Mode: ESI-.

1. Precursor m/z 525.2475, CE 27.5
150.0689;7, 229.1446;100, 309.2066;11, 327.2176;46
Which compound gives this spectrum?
No annotation.

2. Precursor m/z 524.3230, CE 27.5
108.0218;25 (C6H4O2-•), 121.0296;10 (C7H5O2-), 361.2624;13 (C22H35NO3-•), 362.2700;100 (C22H36NO3-)
363.2734;9
Identity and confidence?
C28H46NO8-; most likely C28H47NO8 as [M-H]-. No structure assigned.

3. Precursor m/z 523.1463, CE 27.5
59.0139;15 (C2H3O2-), 71.0139;5 (C3H3O2-), 89.0246;5 (C3H5O3-), 109.0295;10 (C6H5O2-)
111.0089;25 (C5H3O3-), 185.0607;6 (C12H9O2-), 187.0766;65 (C12H11O2-), 213.0921;19 (C14H13O2-)
229.1237;8 (C15H17O2-), 237.0920;11 (C16H13O2-), 239.0714;34 (C15H11O3-), 240.0786;4
255.1028;14 (C16H15O3-), 273.1142;9 (C16H17O4-), 299.0926;100 (C17H15O5-), 300.0957;7
317.1029;21 (C17H17O6-), 343.0806;6
What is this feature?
C24H27O13-; most likely C24H28O13 as [M-H]-. No structure assigned.

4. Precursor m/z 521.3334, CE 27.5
57.0344;3 (C3H5O-), 59.0138;65 (C2H3O2-), 71.0138;11 (C3H3O2-), 73.0296;5 (C3H5O2-)
85.0296;8 (C4H5O2-), 99.0090;3 (C4H3O3-), 101.0244;11 (C4H5O3-), 113.0245;5 (C5H5O3-)
461.3073;4, 521.3333;100 (precursor)
What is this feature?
The ion is C26H49O10-.

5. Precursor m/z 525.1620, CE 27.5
57.0345;17 (C3H5O-), 59.0138;8 (C2H3O2-), 61.9883;13, 71.0138;7 (C3H3O2-)
99.0452;12 (C5H7O2-), 101.0244;6 (C4H5O3-), 125.0246;9 (C6H5O3-), 219.0663;100 (C12H11O4-)
220.0692;5, 363.2016;4
What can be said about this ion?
The ion is C24H29O13-. Class: Saccharolipids.

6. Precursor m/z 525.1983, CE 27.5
57.0345;35 (C3H5O-), 59.0138;16 (C2H3O2-), 61.9884;5, 71.0138;13 (C3H3O2-)
73.0294;4 (C3H5O2-), 89.0241;4 (C3H5O3-), 99.0452;39 (C5H7O2-), 101.0245;17 (C4H5O3-)
108.0216;7, 125.0245;26 (C6H5O3-), 189.0558;21 (C11H9O3-), 191.1075;7 (C12H15O2-)
204.0793;16 (C12H12O3-•), 219.1027;100 (C13H15O3-), 220.1064;4, 362.2697;17
363.2734;16, 381.1570;11 (C19H25O8-)
Best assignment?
The ion is C25H33O12-. Class: Saccharolipids.

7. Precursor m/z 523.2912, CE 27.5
70.0975;5, 72.9932;11 (C2HO3-), 99.0086;11 (C4H3O3-), 111.0088;5 (C5H3O3-)
113.9960;33 (C4H2O4-•), 156.0067;49 (C6H4O5-•), 174.0171;100 (C6H6O6-•), 361.2752;4 (C23H37O3-)
423.2760;32 (C24H39O6-), 463.2715;23 (C26H39O7- (C2H4O2 lost))
What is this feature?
The ion is C28H43O9-.

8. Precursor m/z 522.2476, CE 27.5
61.9882;5, 71.0418;4, 78.9590;11 (O3P-), 140.0117;4 (C2H7NO4P-)
161.0246;4 (C9H5O3-), 167.1442;5 (C11H19O-), 214.0485;4 (C5H13NO6P-), 249.1861;32 (C16H25O2-)
275.1654;22 (C17H23O3-), 281.2131;6 (C17H29O3-), 293.1761;62 (C17H25O4-), 294.1779;5
325.2020;100 (C18H29O5-), 326.2065;8, 522.2490;24 (precursor)
Best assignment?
C23H41NO10P-; most likely C23H42NO10P as [M-H]-. No structure assigned. Class: Glycerophospholipids.

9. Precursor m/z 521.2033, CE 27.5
59.0138;100 (C2H3O2-), 69.0505;16, 71.0139;74 (C3H3O2-), 72.9931;8 (C2HO3-)
85.0294;12 (C4H5O2-), 89.0245;93 (C3H5O3-), 95.0140;7 (C5H3O2-), 101.0245;42 (C4H5O3-)
113.0246;33 (C5H5O3-), 119.0351;41 (C4H7O4-), 143.0350;7 (C6H7O4-), 160.0533;6
161.0456;7, 179.0562;13, 189.0560;7 (C11H9O3-), 190.0639;8
311.1293;7, 341.1394;33
Annotation?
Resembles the [M-H]- spectrum of 2-(4-Methoxyphenyl)ethyl 6-O-alpha-L-arabinopyranosyl-beta-D-glucopyranoside (COc1ccc(CCOC2OC(COC3OCC(O)C(O)C3O)C(O)C(O)C2O)cc1, m/z 445.1715); the precursor differs by +C6H4. Ion C26H33O11-, neutral C26H34O11. The scaffold is a hypothesis. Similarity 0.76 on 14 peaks.

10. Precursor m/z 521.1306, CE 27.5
108.0218;11 (C6H4O2-•), 109.0297;34 (C6H5O2-), 115.0038;12 (C4H3O4-), 135.0453;35 (C8H7O2-)
149.0610;17 (C9H9O2-), 161.0245;15 (C9H5O3-), 161.0610;14 (C10H9O2-), 175.0406;11 (C10H7O3-)
179.0350;23 (C9H7O4-), 187.0401;12 (C11H7O3-), 242.0587;43 (C14H10O4-•), 243.0659;24 (C14H11O4-)
269.0818;10 (C16H13O4-), 271.0977;100 (C16H15O4-), 297.0768;10 (C17H13O5-), 315.0873;14 (C17H15O6-)
359.0779;18 (C18H15O8-), 521.1306;19 (precursor)
Best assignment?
C24H25O13-; most likely C24H26O13 as [M-H]-. No structure assigned.

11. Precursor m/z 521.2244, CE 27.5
59.0138;63 (C2H3O2-), 71.0138;92 (C3H3O2-), 73.0295;44 (C3H5O2-), 83.0139;17 (C4H3O2-)
85.0295;19 (C4H5O2-), 89.0245;55 (C3H5O3-), 97.0296;29 (C5H5O2-), 101.0245;98 (C4H5O3-)
113.0245;33 (C5H5O3-), 119.0351;25 (C4H7O4-), 143.0350;22 (C6H7O4-), 153.1286;82 (C10H17O-)
161.0456;82 (C6H9O5-), 179.0561;43 (C6H11O6-), 179.1077;27 (C11H15O2-), 197.1184;100 (C11H17O3-)
221.0667;17 (C8H13O7-), 263.0773;19 (C10H15O8-)
Which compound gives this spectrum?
The ion is C23H37O13-.

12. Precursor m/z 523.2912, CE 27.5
69.0230;6, 69.0272;5, 99.0089;5 (C4H3O3-), 113.9960;12 (C4H2O4-•)
156.0065;17 (C6H4O5-•), 174.0170;100 (C6H6O6-•), 423.2751;16 (C24H39O6-), 463.2704;10 (C26H39O7- (C2H4O2 lost))
What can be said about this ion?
The ion is C28H43O9-.
